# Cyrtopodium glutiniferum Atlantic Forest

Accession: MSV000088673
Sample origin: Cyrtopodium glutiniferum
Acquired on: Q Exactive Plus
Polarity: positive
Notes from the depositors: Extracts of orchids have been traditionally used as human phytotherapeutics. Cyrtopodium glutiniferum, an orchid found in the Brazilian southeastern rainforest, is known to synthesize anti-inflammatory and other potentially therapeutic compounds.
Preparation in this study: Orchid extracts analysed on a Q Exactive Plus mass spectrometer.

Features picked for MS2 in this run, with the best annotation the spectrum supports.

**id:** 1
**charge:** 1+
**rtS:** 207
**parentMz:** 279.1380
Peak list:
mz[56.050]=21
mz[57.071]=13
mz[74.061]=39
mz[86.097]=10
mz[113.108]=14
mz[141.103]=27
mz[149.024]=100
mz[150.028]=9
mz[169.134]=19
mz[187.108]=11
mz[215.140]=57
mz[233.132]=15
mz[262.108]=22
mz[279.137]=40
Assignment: Fragment formulas: 215.140 C10H19N2O3+, 169.134 C9H17N2O+, 149.024 C8H5O3+, 141.103 C7H13N2O+, 74.061 C3H8NO+, 56.050 C3H6N+. Ion C11H23N2O4S+, likely [M+H]+ of C11H22N2O4S; structure open. (p = 0.96).
Candidates for C11H22N2O4S [M+H]+, with the chance of each: CCC(C)C(NC(=O)C(N)CCS(C)=O)C(=O)O (in silico) (0.06); CC(C)CC(NC(=O)C(N)CCS(C)=O)C(=O)O (in silico) (0.05); Ile-Met(O), CCC(C)C(N)C(=O)NC(CC[S+](C)[O-])C(=O)O (0.03); something else (0.86)

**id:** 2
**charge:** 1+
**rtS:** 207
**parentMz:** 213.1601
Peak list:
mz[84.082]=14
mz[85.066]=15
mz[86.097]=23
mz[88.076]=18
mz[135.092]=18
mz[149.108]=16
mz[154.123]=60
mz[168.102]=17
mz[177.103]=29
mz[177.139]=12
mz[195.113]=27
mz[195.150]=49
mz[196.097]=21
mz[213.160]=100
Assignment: Ion formula C11H21N2O2+; adduct and structure open. (p = 0.95)

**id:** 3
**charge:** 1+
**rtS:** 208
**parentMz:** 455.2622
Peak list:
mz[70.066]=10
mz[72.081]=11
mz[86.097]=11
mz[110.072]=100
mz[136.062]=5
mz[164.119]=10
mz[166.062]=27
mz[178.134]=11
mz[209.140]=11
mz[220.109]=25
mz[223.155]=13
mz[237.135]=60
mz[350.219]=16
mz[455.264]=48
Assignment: Assigned ions: 223.155 C10H23O5+, 220.109 C11H14N3O2+, 166.062 C7H8N3O2+, 110.072 C5H8N3+, 86.097 C5H12N+, 72.081 C4H10N+. Ion C20H35N6O6+, likely [M+H]+ of C20H34N6O6; structure open. Class: Polypeptides. (p = 1.00)

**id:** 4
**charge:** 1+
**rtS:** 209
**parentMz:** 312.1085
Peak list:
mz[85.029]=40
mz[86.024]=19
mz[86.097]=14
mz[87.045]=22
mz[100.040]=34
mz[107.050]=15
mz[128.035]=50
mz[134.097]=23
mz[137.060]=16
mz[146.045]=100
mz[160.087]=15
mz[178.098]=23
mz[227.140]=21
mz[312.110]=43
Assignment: Fragments: 146.045 C5H8NO4+, 128.035 C5H6NO3+, 85.029 C4H5O2+. Ion formula C14H18NO7+; adduct and structure open. (p = 0.99)

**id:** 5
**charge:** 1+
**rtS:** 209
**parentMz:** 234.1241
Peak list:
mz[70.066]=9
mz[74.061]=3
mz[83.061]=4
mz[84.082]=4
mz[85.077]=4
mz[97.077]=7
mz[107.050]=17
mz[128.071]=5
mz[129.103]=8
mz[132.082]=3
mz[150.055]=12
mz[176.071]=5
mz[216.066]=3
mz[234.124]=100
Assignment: Fragments: 150.055 C8H8NO2+, 107.050 C7H7O+. Ion formula C12H16N3O2+; adduct and structure open. (p = 0.94)

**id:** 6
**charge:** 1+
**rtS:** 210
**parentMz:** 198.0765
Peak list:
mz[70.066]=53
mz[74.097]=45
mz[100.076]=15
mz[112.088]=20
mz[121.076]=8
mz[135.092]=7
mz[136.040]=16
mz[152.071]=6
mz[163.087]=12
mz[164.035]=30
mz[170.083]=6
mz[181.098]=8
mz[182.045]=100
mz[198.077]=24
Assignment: Main product ions: 182.045 C8H8NO4+, 164.035 C8H6NO3+, 152.071 C8H10NO2+, 136.040 C7H6NO2+, 100.076 C5H10NO+, 70.066 C4H8N+. Ion formula C9H12NO4+; adduct and structure open. (p = 0.99).
Candidates, with the chance of each: Succinyl-L-proline, O=C(O)CCC(=O)N1CCCC1C(=O)O as [M+H-H2O]+ (0.06); dopa, NC(Cc1ccc(O)c(O)c1)C(=O)O as [M+H]+ (0.04); something else (0.90)

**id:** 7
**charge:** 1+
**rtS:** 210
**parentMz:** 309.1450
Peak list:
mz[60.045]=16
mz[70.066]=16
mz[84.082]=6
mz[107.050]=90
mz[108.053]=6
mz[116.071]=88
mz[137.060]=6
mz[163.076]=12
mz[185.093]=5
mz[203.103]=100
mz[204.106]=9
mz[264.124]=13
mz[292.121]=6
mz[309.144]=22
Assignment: Main product ions: 203.103 C8H15N2O4+, 116.071 C5H10NO2+, 107.050 C7H7O+. Ion C15H21N2O5+, likely [M+H]+ of C15H20N2O5; structure open. (p = 0.99).
Candidates for C15H20N2O5 [M+H]+, with the chance of each: O=C(O)C1CCCN1C(=O)C(CO)NCc1ccccc1O (in silico) (0.11); something else (0.89)

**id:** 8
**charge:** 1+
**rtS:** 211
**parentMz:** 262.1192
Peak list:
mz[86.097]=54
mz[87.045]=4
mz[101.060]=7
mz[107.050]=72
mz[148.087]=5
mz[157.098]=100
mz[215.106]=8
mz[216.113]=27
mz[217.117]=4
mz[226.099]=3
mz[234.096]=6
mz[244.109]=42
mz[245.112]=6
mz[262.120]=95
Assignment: Fragment formulas: 157.098 C7H13N2O2+, 107.050 C7H7O+. Ion formula C13H16N3O3+; adduct and structure open. (p = 1.00)

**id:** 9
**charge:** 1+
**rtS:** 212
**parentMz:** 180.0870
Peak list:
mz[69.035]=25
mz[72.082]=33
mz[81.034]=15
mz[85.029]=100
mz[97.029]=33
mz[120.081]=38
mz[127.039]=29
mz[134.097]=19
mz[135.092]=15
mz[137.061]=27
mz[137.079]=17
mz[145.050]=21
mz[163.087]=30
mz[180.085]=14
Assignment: Main product ions: 97.029 C5H5O2+, 85.029 C4H5O2+. Ion formula C6H14NO5+; adduct and structure open. (p = 1.00).
Candidates, with the chance of each: 2-amino-6-(hydroxymethyl)oxane-3,4,5-triol, NC1OC(CO)C(O)C(O)C1O as [M+H]+ (0.23); 1,6-anhydro-b-glucose, OC1C2COC(O2)C(O)C1O as [M+NH4]+ (0.03); something else (0.74)

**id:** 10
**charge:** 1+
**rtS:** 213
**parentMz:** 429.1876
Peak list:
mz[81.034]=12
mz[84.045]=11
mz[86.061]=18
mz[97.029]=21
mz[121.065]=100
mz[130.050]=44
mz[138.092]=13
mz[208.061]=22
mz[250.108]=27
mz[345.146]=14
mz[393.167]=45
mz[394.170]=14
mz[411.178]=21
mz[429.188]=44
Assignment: Ion C19H29N2O9+, likely [M+H]+ of C19H28N2O9; structure open. (p = 0.97)

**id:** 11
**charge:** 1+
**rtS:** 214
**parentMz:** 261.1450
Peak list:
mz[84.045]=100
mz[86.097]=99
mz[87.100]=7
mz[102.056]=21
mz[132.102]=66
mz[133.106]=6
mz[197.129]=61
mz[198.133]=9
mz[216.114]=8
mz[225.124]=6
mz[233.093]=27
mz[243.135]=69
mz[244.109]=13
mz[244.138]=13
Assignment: Fragment formulas: 243.135 C11H19N2O4+, 86.097 C5H12N+, 84.045 C4H6NO+. Ion C11H21N2O5+, likely [M+H]+ of C11H20N2O5; structure open. (p = 0.97).
Candidates for C11H20N2O5 [M+H]+, with the chance of each: glutamylisoleucine, CCC(C)C(NC(=O)C(N)CCC(=O)O)C(=O)O (0.40); Glu-Leu, CC(C)CC(NC(=O)C(N)CCC(=O)O)C(=O)O (0.03); gamma-Glu-Ile, CCC(C)C(NC(=O)CCC(N)C(=O)O)C(=O)O (0.03); something else (0.54)

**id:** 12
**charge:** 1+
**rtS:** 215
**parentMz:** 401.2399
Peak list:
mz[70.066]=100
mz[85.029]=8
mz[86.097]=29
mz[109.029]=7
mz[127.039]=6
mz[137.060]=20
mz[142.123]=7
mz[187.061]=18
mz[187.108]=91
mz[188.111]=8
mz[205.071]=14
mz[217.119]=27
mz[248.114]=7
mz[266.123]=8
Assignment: Assigned ions: 217.119 C9H17N2O4+, 187.108 C8H15N2O3+, 86.097 C5H12N+, 70.066 C4H8N+. Ion C18H33N4O6+, likely [M+H]+ of C18H32N4O6; structure open. (p = 1.00)

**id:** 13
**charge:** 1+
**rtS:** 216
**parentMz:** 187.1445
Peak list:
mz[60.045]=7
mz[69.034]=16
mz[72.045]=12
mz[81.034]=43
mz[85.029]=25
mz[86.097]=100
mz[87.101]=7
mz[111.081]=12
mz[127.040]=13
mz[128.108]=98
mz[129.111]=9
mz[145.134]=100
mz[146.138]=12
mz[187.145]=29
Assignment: Fragment formulas: 145.134 C7H17N2O+, 128.108 C7H14NO+, 86.097 C5H12N+, 85.029 C4H5O2+, 81.034 C5H5O+, 69.034 C4H5O+. Ion C9H19N2O2+, likely [M+H]+ of C9H18N2O2; structure open. (p = 0.98).
Candidates for C9H18N2O2 [M+H]+, with the chance of each: N-(5-acetamidopentyl)acetamide, CC(=O)NCCCCCNC(C)=O (0.30); something else (0.70)

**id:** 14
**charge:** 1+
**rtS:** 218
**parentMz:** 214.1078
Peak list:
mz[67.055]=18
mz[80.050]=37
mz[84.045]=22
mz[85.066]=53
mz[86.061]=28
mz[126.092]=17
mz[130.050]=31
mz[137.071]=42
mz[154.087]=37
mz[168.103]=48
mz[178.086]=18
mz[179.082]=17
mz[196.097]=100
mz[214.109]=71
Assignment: Fragments: 196.097 C10H14NO3+, 85.066 C5H9O+. Ion formula C10H16NO4+; adduct and structure open. (p = 1.00)

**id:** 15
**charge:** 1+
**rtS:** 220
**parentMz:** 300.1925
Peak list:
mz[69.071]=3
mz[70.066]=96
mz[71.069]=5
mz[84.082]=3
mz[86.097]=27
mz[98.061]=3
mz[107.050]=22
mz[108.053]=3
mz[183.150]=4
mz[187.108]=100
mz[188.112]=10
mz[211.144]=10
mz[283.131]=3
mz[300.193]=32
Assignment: Peaks explained: 211.144 C11H19N2O2+, 187.108 C8H15N2O3+, 183.150 C10H19N2O+, 107.050 C7H7O+, 86.097 C5H12N+, 70.066 C4H8N+. Ion C14H26N3O4+, likely [M+H]+ of C14H25N3O4; structure open. (p = 0.99)

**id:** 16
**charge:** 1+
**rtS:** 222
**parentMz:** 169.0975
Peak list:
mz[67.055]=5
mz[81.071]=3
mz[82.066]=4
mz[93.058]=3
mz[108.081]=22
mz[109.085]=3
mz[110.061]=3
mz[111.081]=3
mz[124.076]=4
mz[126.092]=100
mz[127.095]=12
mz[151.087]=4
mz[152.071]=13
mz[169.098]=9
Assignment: Assigned ions: 152.071 C8H10NO2+, 126.092 C7H12NO+, 108.081 C7H10N+, 67.055 C5H7+. Ion formula C8H13N2O2+; adduct and structure open. (p = 1.00)

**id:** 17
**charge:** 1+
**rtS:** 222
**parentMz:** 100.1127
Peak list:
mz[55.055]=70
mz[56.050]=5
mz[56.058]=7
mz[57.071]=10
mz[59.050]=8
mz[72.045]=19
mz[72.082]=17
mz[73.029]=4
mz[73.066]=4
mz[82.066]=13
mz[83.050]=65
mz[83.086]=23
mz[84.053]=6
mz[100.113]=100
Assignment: Ion C6H14N+, likely [M+H]+ of C6H13N; structure open. (p = 0.95)

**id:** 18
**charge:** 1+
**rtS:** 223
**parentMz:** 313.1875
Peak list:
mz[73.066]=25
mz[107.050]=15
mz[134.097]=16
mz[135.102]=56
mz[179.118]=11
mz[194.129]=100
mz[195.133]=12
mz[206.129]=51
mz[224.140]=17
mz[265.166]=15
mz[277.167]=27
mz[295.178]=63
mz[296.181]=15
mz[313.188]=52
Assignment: Main product ions: 295.178 C14H23N4O3+, 194.129 C10H16N3O+, 135.102 C6H15O3+. Ion formula probably C14H25N4O4+. (p = 0.65)

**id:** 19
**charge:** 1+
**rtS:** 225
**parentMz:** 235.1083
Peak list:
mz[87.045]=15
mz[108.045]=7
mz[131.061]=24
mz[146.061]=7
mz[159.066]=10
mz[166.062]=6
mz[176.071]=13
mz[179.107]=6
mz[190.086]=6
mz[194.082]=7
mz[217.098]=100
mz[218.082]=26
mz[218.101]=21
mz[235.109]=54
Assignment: Peaks explained: 218.082 C12H12NO3+, 217.098 C12H13N2O2+, 131.061 C8H7N2+. Ion formula C12H15N2O3+; adduct and structure open. (p = 0.99)

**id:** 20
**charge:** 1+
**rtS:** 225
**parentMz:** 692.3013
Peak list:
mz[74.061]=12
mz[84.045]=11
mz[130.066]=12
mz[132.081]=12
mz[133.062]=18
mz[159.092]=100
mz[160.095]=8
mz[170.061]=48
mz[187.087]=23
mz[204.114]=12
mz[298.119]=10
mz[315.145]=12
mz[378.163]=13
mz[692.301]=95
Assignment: Main product ions: 187.087 C11H11N2O+, 170.061 C11H8NO+, 159.092 C10H11N2+, 133.062 C4H9N2O3+, 130.066 C9H8N+, 74.061 C3H8NO+. Ion C29H42N9O11+, likely [M+H]+ of C29H41N9O11; structure open. Class: Polypeptides. (p = 0.98)

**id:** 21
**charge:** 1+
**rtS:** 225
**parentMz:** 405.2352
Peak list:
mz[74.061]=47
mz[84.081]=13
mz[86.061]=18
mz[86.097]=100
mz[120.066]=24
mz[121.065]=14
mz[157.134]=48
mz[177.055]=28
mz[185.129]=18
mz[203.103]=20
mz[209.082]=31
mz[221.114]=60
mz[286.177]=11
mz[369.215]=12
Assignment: Peaks explained: 221.114 C8H17N2O5+, 157.134 C8H17N2O+, 86.097 C5H12N+. Ion C17H33N4O7+, likely [M+H]+ of C17H32N4O7; structure open. (p = 1.00)

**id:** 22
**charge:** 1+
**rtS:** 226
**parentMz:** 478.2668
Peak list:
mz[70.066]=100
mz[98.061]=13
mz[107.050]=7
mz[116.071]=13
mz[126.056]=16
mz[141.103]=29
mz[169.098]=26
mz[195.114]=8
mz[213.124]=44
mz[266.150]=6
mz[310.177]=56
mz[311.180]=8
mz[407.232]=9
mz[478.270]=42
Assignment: Assigned ions: 310.177 C15H24N3O4+, 213.124 C10H17N2O3+, 70.066 C4H8N+. Ion C23H36N5O6+, likely [M+H]+ of C23H35N5O6; structure open. (p = 1.00).
Candidates for C23H35N5O6 [M+H]+, with the chance of each: CC(N)C(=O)N1CCCC1C(=O)N1CCCC1C(=O)N1CCCC1C(=O)N1CCCC1C(=O)O (0.52); something else (0.48)

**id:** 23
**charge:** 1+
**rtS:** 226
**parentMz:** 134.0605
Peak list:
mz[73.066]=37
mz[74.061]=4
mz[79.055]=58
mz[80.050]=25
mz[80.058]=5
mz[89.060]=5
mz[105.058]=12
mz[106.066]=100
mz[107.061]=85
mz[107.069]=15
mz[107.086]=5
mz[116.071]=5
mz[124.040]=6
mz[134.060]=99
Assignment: Peaks explained: 106.066 C7H8N+, 80.050 C5H6N+, 79.055 C6H7+. Ion formula C8H8NO+; adduct and structure open. (p = 1.00)

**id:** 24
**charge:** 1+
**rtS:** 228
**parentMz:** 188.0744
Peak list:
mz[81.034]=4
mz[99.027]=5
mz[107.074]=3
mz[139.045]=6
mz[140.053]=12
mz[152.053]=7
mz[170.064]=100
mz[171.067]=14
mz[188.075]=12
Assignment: Fragment formulas: 170.064 C8H12NOS+, 140.053 C7H10NS+. Ion formula C8H14NO2S+; adduct and structure open. Class: Azoles. (p = 1.00)

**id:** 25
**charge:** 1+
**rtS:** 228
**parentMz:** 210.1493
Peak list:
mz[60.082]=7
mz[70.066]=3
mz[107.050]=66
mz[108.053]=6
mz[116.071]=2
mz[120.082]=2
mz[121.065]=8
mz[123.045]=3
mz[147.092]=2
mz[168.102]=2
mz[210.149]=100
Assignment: Main product ions: 123.045 C7H7O2+, 121.065 C8H9O+, 107.050 C7H7O+, 70.066 C4H8N+, 60.082 C3H10N+. Ion formula C12H20NO2+; adduct and structure open. (p = 1.00).
Candidates for C12H20NO2 [M]+, with the chance of each: 2-[(4-hydroxyphenyl)methoxy]ethyl-trimethylazanium, C[N+](C)(C)CCOCc1ccc(O)cc1 (0.07); C[N+](C)(C)CC(O)Cc1ccc(O)cc1 (in silico) (0.05); something else (0.88)

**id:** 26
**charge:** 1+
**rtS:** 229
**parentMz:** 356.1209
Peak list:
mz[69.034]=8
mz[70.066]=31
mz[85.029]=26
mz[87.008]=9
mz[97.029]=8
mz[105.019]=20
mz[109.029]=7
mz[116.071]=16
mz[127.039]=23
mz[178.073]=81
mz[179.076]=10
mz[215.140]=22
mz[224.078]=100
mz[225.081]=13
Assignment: Assigned ions: 85.029 C4H5O2+, 70.066 C4H8N+. Ion C13H18N5O7+, likely [M+H]+ of C13H17N5O7; structure open. (p = 0.90).
Candidates for C13H17N5O7 [M+H]+, with the chance of each: CC(Nc1nc(O)c2ncn(C3OC(CO)C(O)C3O)c2n1)C(=O)O (0.15); something else (0.85)

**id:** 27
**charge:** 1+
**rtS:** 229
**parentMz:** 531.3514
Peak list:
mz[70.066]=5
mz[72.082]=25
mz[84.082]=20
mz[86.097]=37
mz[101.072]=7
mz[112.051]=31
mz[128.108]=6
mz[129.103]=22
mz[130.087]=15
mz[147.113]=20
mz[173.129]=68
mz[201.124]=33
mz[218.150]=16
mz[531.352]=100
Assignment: Fragments: 201.124 C9H17N2O3+, 173.129 C8H17N2O2+, 112.051 C4H6N3O+, 86.097 C5H12N+. Ion C24H47N6O7+, likely [M+H]+ of C24H46N6O7; structure open. (p = 0.99)

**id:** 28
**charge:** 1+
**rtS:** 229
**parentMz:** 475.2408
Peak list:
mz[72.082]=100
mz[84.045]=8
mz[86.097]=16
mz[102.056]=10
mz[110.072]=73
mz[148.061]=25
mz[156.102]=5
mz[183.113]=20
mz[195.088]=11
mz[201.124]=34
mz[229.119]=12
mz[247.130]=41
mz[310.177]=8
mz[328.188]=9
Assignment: Fragment formulas: 247.130 C10H19N2O5+, 110.072 C5H8N3+, 72.082 C4H10N+. Ion C20H35N4O9+, likely [M+H]+ of C20H34N4O9; structure open. Class: Polypeptides. (p = 0.96).
Candidates for C20H34N4O9 [M+H]+, with the chance of each: CC(C)C(NC(=O)C(N)CCC(=O)O)C(=O)NC(C(=O)NC(CCC(=O)O)C(=O)O)C(C)C (in silico) (0.20); something else (0.80)

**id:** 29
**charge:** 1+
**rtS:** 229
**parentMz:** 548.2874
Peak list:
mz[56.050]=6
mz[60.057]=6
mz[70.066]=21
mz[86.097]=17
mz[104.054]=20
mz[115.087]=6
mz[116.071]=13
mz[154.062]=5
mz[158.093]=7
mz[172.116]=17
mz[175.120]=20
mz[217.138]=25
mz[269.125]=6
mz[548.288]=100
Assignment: Fragments: 217.138 C10H21N2OS+, 70.066 C4H8N+. Ion C22H42N7O7S+, likely [M+H]+ of C22H41N7O7S; structure open. (p = 0.99)

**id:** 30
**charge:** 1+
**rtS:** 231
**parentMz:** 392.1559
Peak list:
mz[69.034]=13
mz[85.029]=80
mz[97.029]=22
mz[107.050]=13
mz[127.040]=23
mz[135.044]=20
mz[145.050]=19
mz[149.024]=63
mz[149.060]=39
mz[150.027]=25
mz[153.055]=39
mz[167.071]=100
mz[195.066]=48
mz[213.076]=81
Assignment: Ion formula C16H26NO10+; adduct and structure open. (p = 1.00)

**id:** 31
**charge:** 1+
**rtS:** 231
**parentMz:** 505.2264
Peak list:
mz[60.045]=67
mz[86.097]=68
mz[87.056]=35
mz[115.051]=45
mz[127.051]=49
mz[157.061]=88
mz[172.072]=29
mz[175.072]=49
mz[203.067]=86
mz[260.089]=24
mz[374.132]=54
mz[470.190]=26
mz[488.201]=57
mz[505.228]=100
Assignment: Main product ions: 203.067 C7H11N2O5+, 157.061 C6H9N2O3+, 86.097 C5H12N+, 60.045 C2H6NO+. Ion C19H33N6O10+, likely [M+H]+ of C19H32N6O10; structure open. (p = 1.00)

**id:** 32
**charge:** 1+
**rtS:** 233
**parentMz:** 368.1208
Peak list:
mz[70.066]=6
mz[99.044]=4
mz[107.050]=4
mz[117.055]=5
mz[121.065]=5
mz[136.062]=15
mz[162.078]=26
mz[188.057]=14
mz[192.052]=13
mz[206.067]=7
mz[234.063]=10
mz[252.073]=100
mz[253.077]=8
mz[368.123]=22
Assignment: Fragment formulas: 252.073 C9H10N5O4+, 136.062 C5H6N5+. Ion C14H18N5O7+, likely [M+H]+ of C14H17N5O7; structure open. (p = 0.98).
Candidates for C14H17N5O7 [M+H]+, with the chance of each: O=C(O)CC(Nc1ncnc2c1ncn2C1CC(O)C(CO)O1)C(=O)O (in silico) (0.21); something else (0.79)

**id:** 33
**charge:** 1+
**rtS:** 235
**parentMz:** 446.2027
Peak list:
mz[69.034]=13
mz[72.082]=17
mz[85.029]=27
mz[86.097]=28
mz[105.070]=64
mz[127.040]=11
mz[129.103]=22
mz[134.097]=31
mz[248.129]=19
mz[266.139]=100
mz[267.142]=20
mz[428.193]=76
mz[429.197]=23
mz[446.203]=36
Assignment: Peaks explained: 428.193 C20H30NO9+, 266.139 C14H20NO4+, 134.097 C9H12N+, 105.070 C8H9+. Ion C20H32NO10+, likely [M+H]+ of C20H31NO10; structure open. (p = 0.99)
